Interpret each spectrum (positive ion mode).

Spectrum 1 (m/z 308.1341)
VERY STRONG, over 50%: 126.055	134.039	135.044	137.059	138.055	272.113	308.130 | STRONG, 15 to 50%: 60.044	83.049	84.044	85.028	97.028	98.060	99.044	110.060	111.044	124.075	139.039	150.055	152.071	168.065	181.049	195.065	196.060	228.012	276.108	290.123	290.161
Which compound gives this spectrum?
Ion C12H22NO8+, likely [M+H]+ of C12H21NO8; structure open. Likely class: Organooxygen compounds. Confidence 0.92. Observed at 0.9 min.
Annotated peaks: 60.044 = C2H6NO+; 83.049 = C5H7O+; 84.044 = C4H6NO+; 85.028 = C4H5O2+; 97.028 = C5H5O2+; 98.060 = C5H8NO+; 99.044 = C5H7O2+; 110.060 = C6H8NO+ (C6H14O7 lost); 111.044 = C6H7O2+ (C6H15NO6 lost); 124.075 = C7H10NO+ (C5H12O7 lost); 126.055 = C6H8NO2+ (C6H14O6 lost); 135.044 = C8H7O2+ (C4H15NO6 lost); 137.059 = C8H9O2+ (C4H13NO6 lost); 138.055 = C7H8NO2+ (C5H14O6 lost); 139.039 = C7H7O3+ (C5H15NO5 lost); 150.055 = C8H8NO2+ (C4H14O6 lost); 152.071 = C8H10NO2+ (C4H12O6 lost); 168.065 = C8H10NO3+ (C4H12O5 lost); 181.049 = C9H9O4+ (C3H13NO4 lost); 195.065 = C10H11O4+ (C2H11NO4 lost); 196.060 = C9H10NO4+ (C3H12O4 lost); 272.113 = C12H18NO6+ (2 H2O lost); 276.108 = C11H18NO7+ (CH4O lost); 290.123 = C12H20NO7+ (H2O lost)

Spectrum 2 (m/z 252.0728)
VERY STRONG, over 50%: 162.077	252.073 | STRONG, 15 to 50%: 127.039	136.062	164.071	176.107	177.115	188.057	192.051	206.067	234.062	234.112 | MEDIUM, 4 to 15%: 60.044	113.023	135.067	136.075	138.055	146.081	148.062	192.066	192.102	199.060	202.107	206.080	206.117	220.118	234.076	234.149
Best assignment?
Ion C9H10N5O4+, likely [M+H]+ of C9H9N5O4; structure open. Confidence 0.99. Observed at 1.1 min.
Annotated peaks: 60.044 = C2H6NO+ (C7H4N4O3 lost); 113.023 = C5H5O3+ (C4H5N5O lost); 127.039 = C6H7O3+ (C3H3N5O lost); 136.062 = C5H6N5+ (C4H4O4 lost); 138.055 = C7H8NO2+ (C2H2N4O2 lost); 148.062 = C6H6N5+ (C3H4O4 lost); 162.077 = C7H8N5+ (C2H2O4 lost); 188.057 = C8H6N5O+ (CH2O2 + H2O lost); 192.051 = C7H6N5O2+ (C2H4O2 lost); 206.067 = C8H8N5O2+ (CH2O2 lost); 234.062 = C9H8N5O3+ (H2O lost); 252.073 = precursor
Candidates for C9H9N5O4 [M+H]+, with the chance of each: 2-(9H-purin-6-ylamino)butanedioic acid, O=C(O)CC(Nc1ncnc2[nH]cnc12)C(=O)O (0.16); not listed (0.84)

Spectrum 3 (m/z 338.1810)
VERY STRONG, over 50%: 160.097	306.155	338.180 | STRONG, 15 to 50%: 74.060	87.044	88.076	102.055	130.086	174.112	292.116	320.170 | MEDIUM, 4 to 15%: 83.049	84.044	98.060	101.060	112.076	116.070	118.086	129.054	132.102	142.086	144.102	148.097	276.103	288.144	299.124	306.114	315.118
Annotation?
The ion is C14H28NO8+. Likely class: Organooxygen compounds. Confidence 0.99. Observed at 1.0 min.
Annotated peaks: 74.060 = C3H8NO+; 83.049 = C5H7O+; 84.044 = C4H6NO+; 87.044 = C4H7O2+; 88.076 = C4H10NO+; 98.060 = C5H8NO+; 101.060 = C5H9O2+; 102.055 = C4H8NO2+; 112.076 = C6H10NO+; 116.070 = C5H10NO2+; 118.086 = C5H12NO2+; 129.054 = C6H9O3+; 130.086 = C6H12NO2+; 132.102 = C6H14NO2+; 142.086 = C7H12NO2+ (C7H16O6 lost); 144.102 = C7H14NO2+ (C7H14O6 lost); 148.097 = C6H14NO3+ (C8H14O5 lost); 160.097 = C7H14NO3+ (C7H14O5 lost); 174.112 = C8H16NO3+ (C6H12O5 lost); 288.144 = C13H22NO6+ (CH6O2 lost); 306.155 = C13H24NO7+ (CH4O lost); 320.170 = C14H26NO7+ (H2O lost); 338.180 = precursor

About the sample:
Acquired on: Orbitrap Fusion Lumos
Study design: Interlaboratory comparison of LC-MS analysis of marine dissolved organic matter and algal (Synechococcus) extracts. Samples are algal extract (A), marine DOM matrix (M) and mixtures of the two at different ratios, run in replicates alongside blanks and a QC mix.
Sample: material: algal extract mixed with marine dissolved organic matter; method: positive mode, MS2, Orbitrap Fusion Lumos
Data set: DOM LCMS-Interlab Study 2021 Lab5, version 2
